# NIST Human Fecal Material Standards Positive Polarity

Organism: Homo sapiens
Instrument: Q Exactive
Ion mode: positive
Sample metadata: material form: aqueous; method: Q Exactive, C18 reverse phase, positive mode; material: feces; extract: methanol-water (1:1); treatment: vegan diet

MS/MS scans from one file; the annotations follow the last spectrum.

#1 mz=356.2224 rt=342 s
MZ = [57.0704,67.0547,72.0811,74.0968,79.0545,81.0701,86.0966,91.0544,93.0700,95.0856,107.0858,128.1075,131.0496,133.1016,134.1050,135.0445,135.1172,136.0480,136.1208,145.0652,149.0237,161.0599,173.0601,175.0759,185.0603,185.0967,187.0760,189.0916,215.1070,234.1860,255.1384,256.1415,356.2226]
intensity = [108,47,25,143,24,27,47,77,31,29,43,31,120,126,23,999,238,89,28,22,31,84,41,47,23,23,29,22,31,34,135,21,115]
ion = ["C4H9+","C5H7+","","C4H12N+","","","C5H12N+","C7H7+","","","C8H11+","","C9H7O+","C10H13+","","C8H7O2+","C10H15+","","","","","C10H9O2+","C11H9O2+","C11H11O2+","","","","","","","C17H19O2+","","C22H30NO3+ precursor"]
#2 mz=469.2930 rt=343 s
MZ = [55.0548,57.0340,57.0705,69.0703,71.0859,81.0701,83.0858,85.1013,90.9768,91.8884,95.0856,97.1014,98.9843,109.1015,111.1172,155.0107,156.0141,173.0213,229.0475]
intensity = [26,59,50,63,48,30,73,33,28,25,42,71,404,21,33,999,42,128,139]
ion = ["","C3H5O+","C4H9+","C5H9+","C5H11+","","C6H11+","","","","C7H11+","C7H13+","H4O4P+","","","C3H8O5P+","","C3H10O6P+","C6H14O7P+"]
#3 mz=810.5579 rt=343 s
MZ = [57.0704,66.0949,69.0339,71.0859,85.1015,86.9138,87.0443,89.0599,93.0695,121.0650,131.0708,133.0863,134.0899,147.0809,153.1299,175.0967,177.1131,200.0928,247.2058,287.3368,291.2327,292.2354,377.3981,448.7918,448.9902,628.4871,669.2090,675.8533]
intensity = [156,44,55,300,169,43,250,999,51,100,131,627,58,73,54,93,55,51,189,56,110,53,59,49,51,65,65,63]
ion = ["C4H9+","","C4H5O+","C5H11+","C6H13+","","C4H7O2+","C4H9O2+","C7H9+","C8H9O+","C6H11O3+","C6H13O3+","","C10H11O+","","C8H15O4+","C8H17O4+","C9H14NO4+","C17H27O+","","C19H31O2+","","","","","","",""]
#4 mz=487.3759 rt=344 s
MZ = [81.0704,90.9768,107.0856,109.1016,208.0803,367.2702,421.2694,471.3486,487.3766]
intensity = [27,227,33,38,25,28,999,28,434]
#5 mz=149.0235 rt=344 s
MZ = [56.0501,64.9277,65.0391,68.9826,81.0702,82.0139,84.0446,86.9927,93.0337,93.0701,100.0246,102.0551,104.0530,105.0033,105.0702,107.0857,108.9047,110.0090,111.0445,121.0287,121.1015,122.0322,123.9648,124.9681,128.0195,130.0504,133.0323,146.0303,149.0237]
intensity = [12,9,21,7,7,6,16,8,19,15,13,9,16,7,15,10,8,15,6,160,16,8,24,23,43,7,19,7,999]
ion = ["","","C5H5+ loss of C3O3","","","","","","C6H5O+ loss of C2O2","","","","","","","","","","","C7H5O2+ loss of CO","","","","","","","","","C8H5O3+ precursor"]
#6 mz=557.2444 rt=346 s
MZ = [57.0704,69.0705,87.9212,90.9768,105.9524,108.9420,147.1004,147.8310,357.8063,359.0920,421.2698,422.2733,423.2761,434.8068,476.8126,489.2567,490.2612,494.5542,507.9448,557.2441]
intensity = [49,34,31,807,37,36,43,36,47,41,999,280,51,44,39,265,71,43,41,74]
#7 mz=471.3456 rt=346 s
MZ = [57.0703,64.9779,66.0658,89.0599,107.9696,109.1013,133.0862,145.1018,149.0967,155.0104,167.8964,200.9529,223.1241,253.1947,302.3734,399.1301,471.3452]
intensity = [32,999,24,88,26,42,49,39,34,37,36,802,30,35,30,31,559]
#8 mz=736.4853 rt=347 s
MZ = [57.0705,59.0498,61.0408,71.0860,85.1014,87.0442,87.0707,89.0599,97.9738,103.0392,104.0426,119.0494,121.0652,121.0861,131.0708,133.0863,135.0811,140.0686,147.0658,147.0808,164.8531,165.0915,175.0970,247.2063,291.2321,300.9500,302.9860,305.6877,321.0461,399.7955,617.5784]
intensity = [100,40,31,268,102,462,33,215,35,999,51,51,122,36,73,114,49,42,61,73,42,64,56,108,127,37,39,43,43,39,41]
ion = ["C4H9+","","","C5H11+","C6H13+","C4H7O2+","","C4H9O2+","","C4H7O3+","","C8H7O+","C8H9O+","","C6H11O3+","C6H13O3+","C9H11O+","","C6H11O4+","C10H11O+","","C10H13O2+","C8H15O4+","C17H27O+","C19H31O2+","","","","C11H13O11+","",""]

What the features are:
1 (356.2224): Ion formula C22H30NO3+; adduct and structure open.
2 (469.2930): [M+H]+ of LPG O-16:1, C22H45O8P.
3 (810.5579): Ion C41H80NO14+, likely [M+NH4]+ of C41H76O14; structure open. Class: Phenol ethers.
Ranked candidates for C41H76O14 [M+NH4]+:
  CCCCCCCCCc1ccc(OCCOCCOCCOCCOCCOCCOCCOCCOCCOCCOCCOCCOCCO)cc1, p=0.44
  CCCCCC(C)(CC)c1ccc(OCCOCCOCCOCCOCCOCCOCCOCCOCCOCCOCCOCCOCCO)cc1, p=0.04
  CCCCCCC(C)(C)c1ccc(OCCOCCOCCOCCOCCOCCOCCOCCOCCOCCOCCOCCOCCO)cc1, p=0.04
  CCC(C)CCC(CC)c1ccc(OCCOCCOCCOCCOCCOCCOCCOCCOCCOCCOCCOCCOCCO)cc1, p=0.03
  not listed, p=0.45
4 (487.3759): No annotation.
5 (149.0235): Ion formula C8H5O3+; adduct and structure open. Possibly formed in the source.
6 (557.2444): No confident match or formula.
7 (471.3456): No confident match or formula.
8 (736.4853): Ion C37H70NO13+, likely [M+NH4]+ of C37H66O13; structure open.
Ranked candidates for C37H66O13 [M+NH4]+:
  CCCCCCCCCc1ccc(OCCOCCOCCOCCOCCOCCOCCOCCOCCOCCOCC(=O)O)cc1, p=0.45
  CCC(C)CCC(CC)c1ccc(OCCOCCOCCOCCOCCOCCOCCOCCOCCOCCOCC(=O)O)cc1, p=0.07
  not listed, p=0.48
